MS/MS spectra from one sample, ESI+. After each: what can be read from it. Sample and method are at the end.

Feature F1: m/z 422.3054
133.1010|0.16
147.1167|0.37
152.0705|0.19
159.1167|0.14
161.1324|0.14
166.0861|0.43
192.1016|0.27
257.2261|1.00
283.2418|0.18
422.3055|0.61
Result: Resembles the [M+H]+ spectrum of a known compound (CC(C=CC1=C(C)CCCC1(C)C)=CC=CC(C)=CCNC(Cc1ccccc1)C(=O)O, m/z 434.3054); the precursor differs by -C. Likely C28H39NO2, observed as [M+H]+. The formula is firmer than the structure. Elutes at 7.0 min.
Peaks:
  422.3055 precursor
  257.2261 C19H29+
  166.0861 C9H12NO2+
  161.1324 C12H17+
  159.1167 C12H15+
  147.1167 C11H15+

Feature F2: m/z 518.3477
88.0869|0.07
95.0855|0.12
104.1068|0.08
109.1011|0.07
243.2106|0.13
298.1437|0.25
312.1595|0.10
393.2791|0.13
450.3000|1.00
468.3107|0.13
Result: Likely formula C30H47NO6 ([M+H]+, ion C30H48NO6+). Elutes at 7.0 min.
Peaks:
  468.3107 C29H42NO4+
  450.3000 C29H40NO3+
  393.2791 C27H37O2+
  243.2106 C18H27+
  109.1011 C8H13+
  104.1068 C5H14NO+
  95.0855 C7H11+

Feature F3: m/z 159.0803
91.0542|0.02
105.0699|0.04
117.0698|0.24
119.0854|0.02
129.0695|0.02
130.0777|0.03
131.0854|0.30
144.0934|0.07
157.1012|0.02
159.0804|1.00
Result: Composition C11H11O+; not identified further. Elutes at 6.9 min.
Peaks:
  159.0804 precursor
  131.0854 C10H11+
  130.0777 C10H10+•
  129.0695 C10H9+
  117.0698 C9H9+
  105.0699 C8H9+
  91.0542 C7H7+

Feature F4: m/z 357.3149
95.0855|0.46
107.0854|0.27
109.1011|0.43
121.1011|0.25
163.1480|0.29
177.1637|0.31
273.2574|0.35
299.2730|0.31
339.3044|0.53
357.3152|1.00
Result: Composition C25H41O+; not identified further. Elutes at 6.9 min.
Peaks:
  357.3152 precursor
  339.3044 C25H39+
  299.2730 C22H35+
  273.2574 C20H33+
  177.1637 C13H21+
  163.1480 C12H19+
  109.1011 C8H13+
  107.0854 C8H11+
  95.0855 C7H11+

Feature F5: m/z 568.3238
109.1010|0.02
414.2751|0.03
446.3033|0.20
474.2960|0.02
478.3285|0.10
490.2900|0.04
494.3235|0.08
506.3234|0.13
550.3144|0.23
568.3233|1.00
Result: Likely formula C31H47NO7 ([M+Na]+, ion C31H47NNaO7+). Elutes at 6.9 min.
Peaks:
  568.3233 precursor
  550.3144 C31H45NNaO6+
  506.3234 C30H45NNaO4+
  494.3235 C29H45NNaO4+
  490.2900 C26H43NaO7+•
  478.3285 C29H45NNaO3+
  474.2960 C29H41NNaO3+
  446.3033 C28H41NNaO2+
  414.2751 C27H37NNaO+
  109.1010 C8H13+

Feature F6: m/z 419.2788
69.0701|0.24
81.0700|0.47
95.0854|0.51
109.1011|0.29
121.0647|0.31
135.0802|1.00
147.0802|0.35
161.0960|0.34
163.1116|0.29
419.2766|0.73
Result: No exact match. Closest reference: 5-[5-(acetyloxymethyl)-1,2,4a-trimethyl-7-oxo-3,4,8,8a-tetrahydro-2H-naphthalen-1-yl]-3-methylpentanoic acid, CC(=O)OCC1=CC(=O)CC2C1(C)CCC(C)C2(C)CCC(C)CC(=O)O ([M+H-H2O]+ 361.2373), shifted by +58.0419 (+C3H6O). Ion formula C25H39O5+. The formula is firmer than the structure. Elutes at 6.9 min.
Peaks:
  419.2766 precursor
  163.1116 C11H15O+
  161.0960 C11H13O+
  147.0802 C10H11O+
  135.0802 C9H11O+
  121.0647 C8H9O+
  109.1011 C8H13+
  95.0854 C7H11+
  81.0700 C6H9+
  69.0701 C5H9+

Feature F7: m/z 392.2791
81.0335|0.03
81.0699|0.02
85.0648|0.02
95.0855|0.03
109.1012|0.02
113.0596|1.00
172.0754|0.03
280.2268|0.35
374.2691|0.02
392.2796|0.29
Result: Composition C23H38NO4+; not identified further. Elutes at 7.0 min.
Peaks:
  392.2796 precursor
  280.2268 C17H30NO2+
  113.0596 C6H9O2+

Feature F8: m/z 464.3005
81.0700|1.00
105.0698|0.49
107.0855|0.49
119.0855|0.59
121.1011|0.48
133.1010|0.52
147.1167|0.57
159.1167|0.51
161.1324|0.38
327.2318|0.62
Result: Composition C26H42NO6+; not identified further. Elutes at 7.0 min.
Peaks:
  327.2318 C22H31O2+
  161.1324 C12H17+
  159.1167 C12H15+
  147.1167 C11H15+
  119.0855 C9H11+
  107.0855 C8H11+
  105.0698 C8H9+
  81.0700 C6H9+

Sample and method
Source given for the study: environmental samples
MS platform: Q Exactive
Run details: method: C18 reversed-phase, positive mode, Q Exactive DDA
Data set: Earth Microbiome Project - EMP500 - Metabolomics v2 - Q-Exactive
